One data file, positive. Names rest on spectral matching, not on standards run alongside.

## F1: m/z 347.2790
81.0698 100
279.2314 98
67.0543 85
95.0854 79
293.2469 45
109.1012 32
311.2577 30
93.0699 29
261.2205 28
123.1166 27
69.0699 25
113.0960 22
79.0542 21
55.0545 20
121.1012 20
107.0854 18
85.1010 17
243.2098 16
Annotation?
C19H39O5+; most likely C19H38O5 as [M+H]+. No structure assigned. Class: Fatty Acyls. (p = 0.99). RT 392 s.
Candidates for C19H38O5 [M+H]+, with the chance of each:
  methyl (9S,12S,13S)-9,12,13-trihydroxyoctadecanoate, CCCCCC(O)C(O)CCC(O)CCCCCCCC(=O)OC 0.30
  methyl 9,10,13-trihydroxyoctadecanoate, CCCCCC(O)CCC(O)C(O)CCCCCCCC(=O)OC 0.05
  methyl 9,10,12-trihydroxyoctadecanoate, CCCCCCC(O)CC(O)C(O)CCCCCCCC(=O)OC 0.03
  CCCCCC(O)C(O)CC(O)CCCCCCCCC(=O)OC (in silico) 0.03
  none of these 0.59
Peaks:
  55.0545 = C4H7+
  67.0543 = C5H7+
  69.0699 = C5H9+
  79.0542 = C6H7+
  81.0698 = C6H9+
  85.1010 = C6H13+
  93.0699 = C7H9+
  95.0854 = C7H11+
  107.0854 = C8H11+
  109.1012 = C8H13+
  113.0960 = C7H13O+
  121.1012 = C9H13+
  123.1166 = C9H15+
  243.2098 = C18H27+
  261.2205 = C18H29O+ (CH10O4 lost)
  279.2314 = C18H31O2+ (CH8O3 lost)
  293.2469 = C19H33O2+ (3 H2O lost)
  311.2577 = C19H35O3+ (2 H2O lost)

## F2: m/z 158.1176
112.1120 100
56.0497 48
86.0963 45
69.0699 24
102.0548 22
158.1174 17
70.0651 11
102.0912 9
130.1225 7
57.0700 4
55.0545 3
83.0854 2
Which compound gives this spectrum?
C8H16NO2+; most likely C8H15NO2 as [M+H]+. No structure assigned. (p = 0.87). RT 392 s.
Candidates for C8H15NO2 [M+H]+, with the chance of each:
  2-(ethenylamino)-4-methylpentanoic acid, C=CNC(CC(C)C)C(=O)O 0.13
  2-methyl-4-(2-methylpropyl)-1,3-oxazolidin-5-one, CC(C)CC1NC(C)OC1=O 0.04
  none of these 0.83
Peaks:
  56.0497 = C3H6N+
  69.0699 = C5H9+ (C3H7NO2 lost)
  70.0651 = C4H8N+ (C4H8O2 lost)
  86.0963 = C5H12N+ (C3H4O2 lost)
  102.0548 = C4H8NO2+ (C4H8 lost)
  102.0912 = C5H12NO+ (C3H4O lost)
  112.1120 = C7H14N+ (CH2O2 lost)
  130.1225 = C7H16NO+ (CO lost)
  158.1174 = precursor

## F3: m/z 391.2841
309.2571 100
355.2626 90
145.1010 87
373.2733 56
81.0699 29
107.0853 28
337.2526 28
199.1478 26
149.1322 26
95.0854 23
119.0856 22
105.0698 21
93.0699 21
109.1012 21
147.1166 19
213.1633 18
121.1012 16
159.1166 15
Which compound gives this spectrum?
Ion formula C24H39O4+; adduct and structure open. Class: Steroids and steroid derivatives. (p = 1.00). RT 393 s.
Peaks:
  81.0699 = C6H9+
  93.0699 = C7H9+
  95.0854 = C7H11+
  105.0698 = C8H9+
  107.0853 = C8H11+
  109.1012 = C8H13+
  119.0856 = C9H11+
  121.1012 = C9H13+
  145.1010 = C11H13+
  147.1166 = C11H15+
  149.1322 = C11H17+
  159.1166 = C12H15+
  199.1478 = C15H19+
  213.1633 = C16H21+
  309.2571 = C23H33+ (CH6O4 lost)
  337.2526 = C24H33O+ (3 H2O lost)
  355.2626 = C24H35O2+ (2 H2O lost)
  373.2733 = C24H37O3+ (H2O lost)

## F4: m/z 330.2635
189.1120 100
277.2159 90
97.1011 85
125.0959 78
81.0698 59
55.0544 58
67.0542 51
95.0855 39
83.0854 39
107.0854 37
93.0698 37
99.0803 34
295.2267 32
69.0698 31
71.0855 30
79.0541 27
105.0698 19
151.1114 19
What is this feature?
Ion formula C18H36NO4+; adduct and structure open. Class: Fatty Acyls. (p = 1.00). RT 393 s.
Peaks:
  55.0544 = C4H7+
  67.0542 = C5H7+
  69.0698 = C5H9+
  71.0855 = C5H11+
  79.0541 = C6H7+
  81.0698 = C6H9+
  83.0854 = C6H11+
  93.0698 = C7H9+
  95.0855 = C7H11+
  97.1011 = C7H13+
  99.0803 = C6H11O+
  105.0698 = C8H9+
  107.0854 = C8H11+
  125.0959 = C8H13O+
  151.1114 = C10H15O+
  189.1120 = C9H17O4+
  277.2159 = C18H29O2+ (2 H2O + NH3 lost)
  295.2267 = C18H31O3+ (H2O + NH3 lost)

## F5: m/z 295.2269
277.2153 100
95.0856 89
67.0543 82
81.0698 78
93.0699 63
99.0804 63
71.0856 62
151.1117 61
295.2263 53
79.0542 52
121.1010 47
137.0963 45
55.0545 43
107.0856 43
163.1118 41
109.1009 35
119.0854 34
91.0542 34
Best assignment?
Ion formula C18H31O3+; adduct and structure open. (p = 1.00). RT 394 s.
Peaks:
  55.0545 = C4H7+
  67.0543 = C5H7+
  71.0856 = C5H11+
  79.0542 = C6H7+
  81.0698 = C6H9+
  91.0542 = C7H7+
  93.0699 = C7H9+
  95.0856 = C7H11+
  99.0804 = C6H11O+
  107.0856 = C8H11+
  109.1009 = C8H13+
  119.0854 = C9H11+
  121.1010 = C9H13+
  137.0963 = C9H13O+
  151.1117 = C10H15O+
  163.1118 = C11H15O+
  277.2153 = C18H29O2+ (H2O lost)
  295.2263 = precursor

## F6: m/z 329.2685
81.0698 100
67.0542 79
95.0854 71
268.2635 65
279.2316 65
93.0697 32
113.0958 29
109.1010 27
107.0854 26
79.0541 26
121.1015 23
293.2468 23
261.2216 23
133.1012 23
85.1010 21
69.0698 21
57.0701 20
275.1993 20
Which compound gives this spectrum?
C19H37O4+; most likely C19H36O4 as [M+H]+. No structure assigned. (p = 0.82). RT 394 s.
Peaks:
  57.0701 = C4H9+
  67.0542 = C5H7+
  69.0698 = C5H9+
  79.0541 = C6H7+
  81.0698 = C6H9+
  85.1010 = C6H13+
  93.0697 = C7H9+
  95.0854 = C7H11+
  107.0854 = C8H11+
  109.1010 = C8H13+
  113.0958 = C7H13O+
  121.1015 = C9H13+
  133.1012 = C10H13+
  261.2216 = C18H29O+ (CH8O3 lost)
  279.2316 = C18H31O2+ (CH6O2 lost)
  293.2468 = C19H33O2+ (2 H2O lost)

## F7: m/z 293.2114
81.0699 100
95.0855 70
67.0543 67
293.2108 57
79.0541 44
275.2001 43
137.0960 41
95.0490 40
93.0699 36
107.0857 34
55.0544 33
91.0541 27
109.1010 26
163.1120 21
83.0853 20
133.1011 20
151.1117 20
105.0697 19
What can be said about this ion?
Ion formula C18H29O3+; adduct and structure open. Class: Fatty Acyls. May be an in-source fragment. (p = 1.00). RT 394 s.
Peaks:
  55.0544 = C4H7+
  67.0543 = C5H7+
  79.0541 = C6H7+
  81.0699 = C6H9+
  83.0853 = C6H11+
  91.0541 = C7H7+
  93.0699 = C7H9+
  95.0490 = C6H7O+
  95.0855 = C7H11+
  105.0697 = C8H9+
  107.0857 = C8H11+
  109.1010 = C8H13+
  133.1011 = C10H13+
  137.0960 = C9H13O+
  151.1117 = C10H15O+
  163.1120 = C11H15O+
  275.2001 = C18H27O2+ (H2O lost)
  293.2108 = precursor

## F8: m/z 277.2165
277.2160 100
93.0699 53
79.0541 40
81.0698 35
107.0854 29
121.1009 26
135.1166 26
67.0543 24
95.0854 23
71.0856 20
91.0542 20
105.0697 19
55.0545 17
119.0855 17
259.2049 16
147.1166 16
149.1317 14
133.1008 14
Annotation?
Ion formula C18H29O2+; adduct and structure open. (p = 1.00). RT 394 s.
Peaks:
  55.0545 = C4H7+
  67.0543 = C5H7+
  71.0856 = C5H11+
  79.0541 = C6H7+
  81.0698 = C6H9+
  91.0542 = C7H7+
  93.0699 = C7H9+
  95.0854 = C7H11+
  105.0697 = C8H9+
  107.0854 = C8H11+
  119.0855 = C9H11+
  121.1009 = C9H13+
  133.1008 = C10H13+
  135.1166 = C10H15+
  147.1166 = C11H15+
  149.1317 = C11H17+
  259.2049 = C18H27O+ (H2O lost)
  277.2160 = precursor

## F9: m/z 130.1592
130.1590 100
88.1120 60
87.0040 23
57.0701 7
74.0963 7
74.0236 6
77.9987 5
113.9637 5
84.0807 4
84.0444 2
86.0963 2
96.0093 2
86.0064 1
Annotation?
Ion formula C8H20N+; adduct and structure open. Class: Organonitrogen compounds. (p = 1.00). RT 394 s.
Peaks:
  57.0701 = C4H9+ (C4H11N lost)
  74.0963 = C4H12N+ (C4H8 lost)
  88.1120 = C5H14N+ (C3H6 lost)
  130.1590 = precursor

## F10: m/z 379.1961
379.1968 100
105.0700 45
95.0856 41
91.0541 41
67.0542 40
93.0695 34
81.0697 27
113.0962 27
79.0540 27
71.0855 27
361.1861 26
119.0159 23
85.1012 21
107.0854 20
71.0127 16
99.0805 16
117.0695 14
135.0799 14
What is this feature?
C17H31O9+ fits the precursor and fragments; [M+H]+ of C17H30O9. Structure not assigned. RT 395 s.
Peaks:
  67.0542 = C5H7+
  71.0127 = C3H3O2+
  71.0855 = C5H11+
  79.0540 = C6H7+
  81.0697 = C6H9+
  85.1012 = C6H13+
  91.0541 = C7H7+
  93.0695 = C7H9+
  95.0856 = C7H11+
  99.0805 = C6H11O+
  105.0700 = C8H9+
  107.0854 = C8H11+
  113.0962 = C7H13O+
  117.0695 = C9H9+
  135.0799 = C9H11O+
  361.1861 = C17H29O8+ (H2O lost)
  379.1968 = precursor

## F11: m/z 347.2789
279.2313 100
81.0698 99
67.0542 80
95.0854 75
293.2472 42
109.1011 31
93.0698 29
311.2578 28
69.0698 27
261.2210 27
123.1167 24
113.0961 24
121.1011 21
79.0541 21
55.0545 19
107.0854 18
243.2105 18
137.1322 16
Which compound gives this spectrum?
C19H39O5+; most likely C19H38O5 as [M+H]+. No structure assigned. Class: Fatty Acyls. (p = 0.99). RT 396 s.
Candidates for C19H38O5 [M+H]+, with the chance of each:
  methyl (9S,12S,13S)-9,12,13-trihydroxyoctadecanoate, CCCCCC(O)C(O)CCC(O)CCCCCCCC(=O)OC 0.30
  methyl 9,10,13-trihydroxyoctadecanoate, CCCCCC(O)CCC(O)C(O)CCCCCCCC(=O)OC 0.05
  methyl 9,10,12-trihydroxyoctadecanoate, CCCCCCC(O)CC(O)C(O)CCCCCCCC(=O)OC 0.03
  CCCCCC(O)C(O)CC(O)CCCCCCCCC(=O)OC (in silico) 0.03
  none of these 0.59
Peaks:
  55.0545 = C4H7+
  67.0542 = C5H7+
  69.0698 = C5H9+
  79.0541 = C6H7+
  81.0698 = C6H9+
  93.0698 = C7H9+
  95.0854 = C7H11+
  107.0854 = C8H11+
  109.1011 = C8H13+
  113.0961 = C7H13O+
  121.1011 = C9H13+
  123.1167 = C9H15+
  137.1322 = C10H17+
  243.2105 = C18H27+
  261.2210 = C18H29O+ (CH10O4 lost)
  279.2313 = C18H31O2+ (CH8O3 lost)
  293.2472 = C19H33O2+ (3 H2O lost)
  311.2578 = C19H35O3+ (2 H2O lost)

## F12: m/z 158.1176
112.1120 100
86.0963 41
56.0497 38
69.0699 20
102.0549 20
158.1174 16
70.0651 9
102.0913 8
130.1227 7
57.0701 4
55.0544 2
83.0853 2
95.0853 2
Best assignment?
C8H16NO2+; most likely C8H15NO2 as [M+H]+. No structure assigned. (p = 0.87). RT 397 s.
Candidates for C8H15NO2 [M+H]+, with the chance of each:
  2-(ethenylamino)-4-methylpentanoic acid, C=CNC(CC(C)C)C(=O)O 0.13
  2-methyl-4-(2-methylpropyl)-1,3-oxazolidin-5-one, CC(C)CC1NC(C)OC1=O 0.04
  none of these 0.83
Peaks:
  56.0497 = C3H6N+
  57.0701 = C4H9+
  69.0699 = C5H9+ (C3H7NO2 lost)
  70.0651 = C4H8N+ (C4H8O2 lost)
  86.0963 = C5H12N+ (C3H4O2 lost)
  102.0549 = C4H8NO2+ (C4H8 lost)
  102.0913 = C5H12NO+ (C3H4O lost)
  112.1120 = C7H14N+ (CH2O2 lost)
  130.1227 = C7H16NO+ (CO lost)
  158.1174 = precursor

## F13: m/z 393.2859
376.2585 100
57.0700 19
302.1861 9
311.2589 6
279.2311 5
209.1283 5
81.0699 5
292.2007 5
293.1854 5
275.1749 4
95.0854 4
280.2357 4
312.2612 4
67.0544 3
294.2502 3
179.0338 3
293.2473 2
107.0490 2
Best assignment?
C21H37N4O3+; most likely C21H33N3O3 as [M+NH4]+. No structure assigned. (p = 0.75). RT 397 s.
Candidates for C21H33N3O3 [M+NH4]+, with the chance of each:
  CC(C)(C)C(=O)Nc1cc(NC(=O)C(C)(C)C)cc(NC(=O)C(C)(C)C)c1 0.41
  CC(C)(C)C(=O)Nc1ccc(NC(=O)C(C)(C)C)c(NC(=O)C(C)(C)C)c1 0.03
  none of these 0.56
Peaks:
  57.0700 = C4H9+
  81.0699 = C6H9+
  95.0854 = C7H11+
  209.1283 = C11H17N2O2+
  275.1749 = C16H23N2O2+
  279.2311 = C18H31O2+
  292.2007 = C16H26N3O2+
  293.1854 = C16H25N2O3+
  311.2589 = C19H35O3+ (C2H2N4 lost)
  376.2585 = C21H34N3O3+ (NH3 lost)

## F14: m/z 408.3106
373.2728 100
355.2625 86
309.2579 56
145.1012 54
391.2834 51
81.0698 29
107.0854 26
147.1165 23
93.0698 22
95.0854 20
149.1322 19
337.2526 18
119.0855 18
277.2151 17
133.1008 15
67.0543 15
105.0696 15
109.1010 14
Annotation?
Neutral formula C24H38O4 ([M+NH4]+); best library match 12-Ketolithocholic acid, SMILES O=C1CC2C(CCC3CC(O)CCC32C)C2CCC(C(C)CCC(=O)O)C12C. (Lipids and lipid-like molecules > Steroids and steroid derivatives). RT 397 s.
Peaks:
  67.0543 = C5H7+
  81.0698 = C6H9+
  93.0698 = C7H9+
  95.0854 = C7H11+
  105.0696 = C8H9+
  107.0854 = C8H11+
  109.1010 = C8H13+
  119.0855 = C9H11+
  133.1008 = C10H13+
  145.1012 = C11H13+
  147.1165 = C11H15+
  149.1322 = C11H17+
  309.2579 = C23H33+ (CH9NO4 lost)
  337.2526 = C24H33O+ (H9NO3 lost)
  355.2625 = C24H35O2+ (2 H2O + NH3 lost)
  373.2728 = C24H37O3+ (H2O + NH3 lost)
  391.2834 = C24H39O4+ (NH3 lost)

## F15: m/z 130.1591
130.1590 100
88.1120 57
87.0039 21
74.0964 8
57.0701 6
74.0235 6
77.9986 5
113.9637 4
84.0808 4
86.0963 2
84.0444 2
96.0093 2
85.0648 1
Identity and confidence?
Ion formula C8H20N+; adduct and structure open. Class: Organonitrogen compounds. (p = 1.00). RT 397 s.
Peaks:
  57.0701 = C4H9+ (C4H11N lost)
  74.0964 = C4H12N+ (C4H8 lost)
  88.1120 = C5H14N+ (C3H6 lost)
  130.1590 = precursor

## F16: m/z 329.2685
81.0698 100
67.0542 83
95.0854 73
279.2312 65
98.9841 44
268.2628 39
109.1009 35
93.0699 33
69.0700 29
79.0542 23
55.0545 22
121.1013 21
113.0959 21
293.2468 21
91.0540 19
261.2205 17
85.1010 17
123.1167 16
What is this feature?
C19H37O4+; most likely C19H36O4 as [M+H]+. No structure assigned. (p = 0.83). RT 398 s.
Peaks:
  55.0545 = C4H7+
  67.0542 = C5H7+
  69.0700 = C5H9+
  79.0542 = C6H7+
  81.0698 = C6H9+
  85.1010 = C6H13+
  91.0540 = C7H7+
  93.0699 = C7H9+
  95.0854 = C7H11+
  109.1009 = C8H13+
  113.0959 = C7H13O+
  121.1013 = C9H13+
  123.1167 = C9H15+
  261.2205 = C18H29O+ (CH8O3 lost)
  279.2312 = C18H31O2+ (CH6O2 lost)
  293.2468 = C19H33O2+ (2 H2O lost)

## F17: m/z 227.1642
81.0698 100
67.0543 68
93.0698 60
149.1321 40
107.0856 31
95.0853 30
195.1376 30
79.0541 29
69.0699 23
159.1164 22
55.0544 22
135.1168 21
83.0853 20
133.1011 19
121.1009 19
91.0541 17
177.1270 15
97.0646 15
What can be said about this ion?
Ion formula C13H23O3+; adduct and structure open. Class: Fatty Acyls. (p = 1.00). RT 399 s.
Peaks:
  55.0544 = C4H7+
  67.0543 = C5H7+
  69.0699 = C5H9+
  79.0541 = C6H7+
  81.0698 = C6H9+
  83.0853 = C6H11+
  91.0541 = C7H7+
  93.0698 = C7H9+
  95.0853 = C7H11+
  97.0646 = C6H9O+
  107.0856 = C8H11+
  121.1009 = C9H13+
  133.1011 = C10H13+ (C3H10O3 lost)
  135.1168 = C10H15+ (C3H8O3 lost)
  149.1321 = C11H17+ (C2H6O3 lost)
  159.1164 = C12H15+ (CH8O3 lost)
  177.1270 = C12H17O+ (CH6O2 lost)
  195.1376 = C12H19O2+ (CH4O lost)

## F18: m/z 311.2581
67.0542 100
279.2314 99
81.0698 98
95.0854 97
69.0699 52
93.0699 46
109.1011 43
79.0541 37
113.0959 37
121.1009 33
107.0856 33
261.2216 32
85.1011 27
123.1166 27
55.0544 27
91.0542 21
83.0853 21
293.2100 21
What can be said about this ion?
Ion formula C19H35O3+; adduct and structure open. Class: Fatty Acyls. (p = 1.00). RT 400 s.
Peaks:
  55.0544 = C4H7+
  67.0542 = C5H7+
  69.0699 = C5H9+
  79.0541 = C6H7+
  81.0698 = C6H9+
  83.0853 = C6H11+
  85.1011 = C6H13+
  91.0542 = C7H7+
  93.0699 = C7H9+
  95.0854 = C7H11+
  107.0856 = C8H11+
  109.1011 = C8H13+
  113.0959 = C7H13O+
  121.1009 = C9H13+
  123.1166 = C9H15+
  261.2216 = C18H29O+ (CH6O2 lost)
  279.2314 = C18H31O2+ (CH4O lost)

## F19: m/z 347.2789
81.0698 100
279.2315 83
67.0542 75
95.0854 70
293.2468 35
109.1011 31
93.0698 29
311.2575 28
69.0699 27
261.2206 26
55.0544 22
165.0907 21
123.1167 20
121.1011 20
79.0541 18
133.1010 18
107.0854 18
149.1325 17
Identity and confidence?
C19H39O5+; most likely C19H38O5 as [M+H]+. No structure assigned. Class: Fatty Acyls. (p = 0.99). RT 400 s.
Candidates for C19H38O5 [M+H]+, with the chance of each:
  methyl (9S,12S,13S)-9,12,13-trihydroxyoctadecanoate, CCCCCC(O)C(O)CCC(O)CCCCCCCC(=O)OC 0.30
  methyl 9,10,13-trihydroxyoctadecanoate, CCCCCC(O)CCC(O)C(O)CCCCCCCC(=O)OC 0.05
  methyl 9,10,12-trihydroxyoctadecanoate, CCCCCCC(O)CC(O)C(O)CCCCCCCC(=O)OC 0.03
  CCCCCC(O)C(O)CC(O)CCCCCCCCC(=O)OC (in silico) 0.03
  none of these 0.59
Peaks:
  55.0544 = C4H7+
  67.0542 = C5H7+
  69.0699 = C5H9+
  79.0541 = C6H7+
  81.0698 = C6H9+
  93.0698 = C7H9+
  95.0854 = C7H11+
  107.0854 = C8H11+
  109.1011 = C8H13+
  121.1011 = C9H13+
  123.1167 = C9H15+
  133.1010 = C10H13+
  149.1325 = C11H17+
  165.0907 = C10H13O2+
  261.2206 = C18H29O+ (CH10O4 lost)
  279.2315 = C18H31O2+ (CH8O3 lost)
  293.2468 = C19H33O2+ (3 H2O lost)
  311.2575 = C19H35O3+ (2 H2O lost)

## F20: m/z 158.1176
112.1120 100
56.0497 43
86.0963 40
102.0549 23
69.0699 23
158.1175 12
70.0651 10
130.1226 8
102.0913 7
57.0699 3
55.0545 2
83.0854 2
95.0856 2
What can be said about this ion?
C8H16NO2+; most likely C8H15NO2 as [M+H]+. No structure assigned. Class: Carboxylic acids and derivatives. (p = 0.87). RT 400 s.
Candidates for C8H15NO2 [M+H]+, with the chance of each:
  2-(ethenylamino)-4-methylpentanoic acid, C=CNC(CC(C)C)C(=O)O 0.13
  2-methyl-4-(2-methylpropyl)-1,3-oxazolidin-5-one, CC(C)CC1NC(C)OC1=O 0.04
  none of these 0.83
Peaks:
  56.0497 = C3H6N+
  69.0699 = C5H9+ (C3H7NO2 lost)
  70.0651 = C4H8N+ (C4H8O2 lost)
  86.0963 = C5H12N+ (C3H4O2 lost)
  102.0549 = C4H8NO2+ (C4H8 lost)
  102.0913 = C5H12NO+ (C3H4O lost)
  112.1120 = C7H14N+ (CH2O2 lost)
  130.1226 = C7H16NO+ (CO lost)
  158.1175 = precursor

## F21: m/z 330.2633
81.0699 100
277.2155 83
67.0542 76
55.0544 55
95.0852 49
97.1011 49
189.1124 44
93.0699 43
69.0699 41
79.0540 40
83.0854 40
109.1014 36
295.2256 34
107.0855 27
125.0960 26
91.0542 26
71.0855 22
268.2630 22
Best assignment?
Ion formula C18H36NO4+; adduct and structure open. (p = 1.00). RT 401 s.
Peaks:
  55.0544 = C4H7+
  67.0542 = C5H7+
  69.0699 = C5H9+
  71.0855 = C5H11+
  79.0540 = C6H7+
  81.0699 = C6H9+
  83.0854 = C6H11+
  91.0542 = C7H7+
  93.0699 = C7H9+
  95.0852 = C7H11+
  97.1011 = C7H13+
  107.0855 = C8H11+
  109.1014 = C8H13+
  125.0960 = C8H13O+
  189.1124 = C9H17O4+
  268.2630 = C17H34NO+ (CH2O3 lost)
  277.2155 = C18H29O2+ (2 H2O + NH3 lost)
  295.2256 = C18H31O3+ (H2O + NH3 lost)

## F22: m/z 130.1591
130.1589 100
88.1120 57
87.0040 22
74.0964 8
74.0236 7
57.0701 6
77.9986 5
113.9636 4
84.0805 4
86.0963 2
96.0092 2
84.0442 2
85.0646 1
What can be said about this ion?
Ion formula C8H20N+; adduct and structure open. Class: Organonitrogen compounds. (p = 1.00). RT 401 s.
Peaks:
  57.0701 = C4H9+ (C4H11N lost)
  74.0964 = C4H12N+ (C4H8 lost)
  88.1120 = C5H14N+ (C3H6 lost)
  130.1589 = precursor

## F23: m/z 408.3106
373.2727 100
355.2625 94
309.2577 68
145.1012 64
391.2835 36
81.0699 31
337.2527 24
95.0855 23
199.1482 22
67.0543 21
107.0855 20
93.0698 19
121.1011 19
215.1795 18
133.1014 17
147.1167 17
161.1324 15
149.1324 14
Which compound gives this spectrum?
[M+NH4]+ of 12-Ketolithocholic acid (C24H38O4); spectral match. CC(CCC(=O)O)C1CCC2C3CCC4CC(O)CCC4(C)C3CC(=O)C12C. Compound class: Steroids and steroid derivatives. RT 402 s.
Peaks:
  67.0543 = C5H7+
  81.0699 = C6H9+
  93.0698 = C7H9+
  95.0855 = C7H11+
  107.0855 = C8H11+
  121.1011 = C9H13+
  133.1014 = C10H13+
  145.1012 = C11H13+
  147.1167 = C11H15+
  149.1324 = C11H17+
  161.1324 = C12H17+
  199.1482 = C15H19+
  215.1795 = C16H23+
  309.2577 = C23H33+ (CH9NO4 lost)
  337.2527 = C24H33O+ (H9NO3 lost)
  355.2625 = C24H35O2+ (2 H2O + NH3 lost)
  373.2727 = C24H37O3+ (H2O + NH3 lost)
  391.2835 = C24H39O4+ (NH3 lost)

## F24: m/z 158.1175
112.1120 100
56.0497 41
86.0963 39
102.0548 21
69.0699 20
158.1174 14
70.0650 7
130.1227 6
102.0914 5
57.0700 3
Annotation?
C8H16NO2+; most likely C8H15NO2 as [M+H]+. No structure assigned. Class: Carboxylic acids and derivatives. (p = 0.87). RT 404 s.
Candidates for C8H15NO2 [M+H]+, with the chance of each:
  2-(ethenylamino)-4-methylpentanoic acid, C=CNC(CC(C)C)C(=O)O 0.13
  2-methyl-4-(2-methylpropyl)-1,3-oxazolidin-5-one, CC(C)CC1NC(C)OC1=O 0.04
  none of these 0.83
Peaks:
  56.0497 = C3H6N+
  69.0699 = C5H9+ (C3H7NO2 lost)
  70.0650 = C4H8N+ (C4H8O2 lost)
  86.0963 = C5H12N+ (C3H4O2 lost)
  102.0548 = C4H8NO2+ (C4H8 lost)
  102.0914 = C5H12NO+ (C3H4O lost)
  112.1120 = C7H14N+ (CH2O2 lost)
  130.1227 = C7H16NO+ (CO lost)
  158.1174 = precursor

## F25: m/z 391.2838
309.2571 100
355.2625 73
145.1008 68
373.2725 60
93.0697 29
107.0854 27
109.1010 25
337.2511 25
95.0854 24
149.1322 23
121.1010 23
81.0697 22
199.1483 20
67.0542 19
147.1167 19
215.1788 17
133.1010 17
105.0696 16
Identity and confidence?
Ion formula C24H39O4+; adduct and structure open. Class: Steroids and steroid derivatives. (p = 1.00). RT 404 s.
Peaks:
  67.0542 = C5H7+
  81.0697 = C6H9+
  93.0697 = C7H9+
  95.0854 = C7H11+
  105.0696 = C8H9+
  107.0854 = C8H11+
  109.1010 = C8H13+
  121.1010 = C9H13+
  133.1010 = C10H13+
  145.1008 = C11H13+
  147.1167 = C11H15+
  149.1322 = C11H17+
  199.1483 = C15H19+
  215.1788 = C16H23+
  309.2571 = C23H33+ (CH6O4 lost)
  337.2511 = C24H33O+ (3 H2O lost)
  355.2625 = C24H35O2+ (2 H2O lost)
  373.2725 = C24H37O3+ (H2O lost)

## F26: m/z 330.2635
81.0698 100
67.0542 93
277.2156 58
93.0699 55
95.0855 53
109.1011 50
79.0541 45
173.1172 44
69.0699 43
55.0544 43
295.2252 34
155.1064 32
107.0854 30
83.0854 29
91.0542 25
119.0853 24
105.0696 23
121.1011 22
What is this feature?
C18H36NO4+; most likely C18H32O4 as [M+NH4]+. No structure assigned. (p = 0.99). RT 405 s.
Peaks:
  55.0544 = C4H7+
  67.0542 = C5H7+
  69.0699 = C5H9+
  79.0541 = C6H7+
  81.0698 = C6H9+
  83.0854 = C6H11+
  91.0542 = C7H7+
  93.0699 = C7H9+
  95.0855 = C7H11+
  105.0696 = C8H9+
  107.0854 = C8H11+
  109.1011 = C8H13+
  119.0853 = C9H11+
  121.1011 = C9H13+
  155.1064 = C9H15O2+
  173.1172 = C9H17O3+
  277.2156 = C18H29O2+ (2 H2O + NH3 lost)

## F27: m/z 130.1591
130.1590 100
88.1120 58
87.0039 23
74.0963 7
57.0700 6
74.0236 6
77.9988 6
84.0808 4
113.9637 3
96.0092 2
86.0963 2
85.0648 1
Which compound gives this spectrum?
Ion formula C8H20N+; adduct and structure open. Class: Organonitrogen compounds. (p = 1.00). RT 405 s.
Peaks:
  57.0700 = C4H9+ (C4H11N lost)
  74.0963 = C4H12N+ (C4H8 lost)
  88.1120 = C5H14N+ (C3H6 lost)
  130.1590 = precursor

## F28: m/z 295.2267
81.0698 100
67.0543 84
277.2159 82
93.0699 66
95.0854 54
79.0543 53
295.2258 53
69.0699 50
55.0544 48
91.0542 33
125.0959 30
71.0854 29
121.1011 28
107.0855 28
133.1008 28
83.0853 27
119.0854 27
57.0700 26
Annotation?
Ion formula C18H31O3+; adduct and structure open. (p = 1.00). RT 405 s.
Peaks:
  55.0544 = C4H7+
  57.0700 = C4H9+
  67.0543 = C5H7+
  69.0699 = C5H9+
  71.0854 = C5H11+
  79.0543 = C6H7+
  81.0698 = C6H9+
  83.0853 = C6H11+
  91.0542 = C7H7+
  93.0699 = C7H9+
  95.0854 = C7H11+
  107.0855 = C8H11+
  119.0854 = C9H11+
  121.1011 = C9H13+
  125.0959 = C8H13O+
  133.1008 = C10H13+
  277.2159 = C18H29O2+ (H2O lost)
  295.2258 = precursor

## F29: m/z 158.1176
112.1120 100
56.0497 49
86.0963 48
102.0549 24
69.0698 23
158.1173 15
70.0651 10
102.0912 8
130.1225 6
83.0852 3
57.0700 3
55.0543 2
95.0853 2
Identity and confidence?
C8H16NO2+; most likely C8H15NO2 as [M+H]+. No structure assigned. (p = 0.87). RT 408 s.
Candidates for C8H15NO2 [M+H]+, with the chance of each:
  2-(ethenylamino)-4-methylpentanoic acid, C=CNC(CC(C)C)C(=O)O 0.13
  2-methyl-4-(2-methylpropyl)-1,3-oxazolidin-5-one, CC(C)CC1NC(C)OC1=O 0.04
  none of these 0.83
Peaks:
  56.0497 = C3H6N+
  69.0698 = C5H9+ (C3H7NO2 lost)
  70.0651 = C4H8N+ (C4H8O2 lost)
  86.0963 = C5H12N+ (C3H4O2 lost)
  102.0549 = C4H8NO2+ (C4H8 lost)
  102.0912 = C5H12NO+ (C3H4O lost)
  112.1120 = C7H14N+ (CH2O2 lost)
  130.1225 = C7H16NO+ (CO lost)
  158.1173 = precursor

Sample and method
Organism: Mus musculus
MS platform: Q Exactive
Project: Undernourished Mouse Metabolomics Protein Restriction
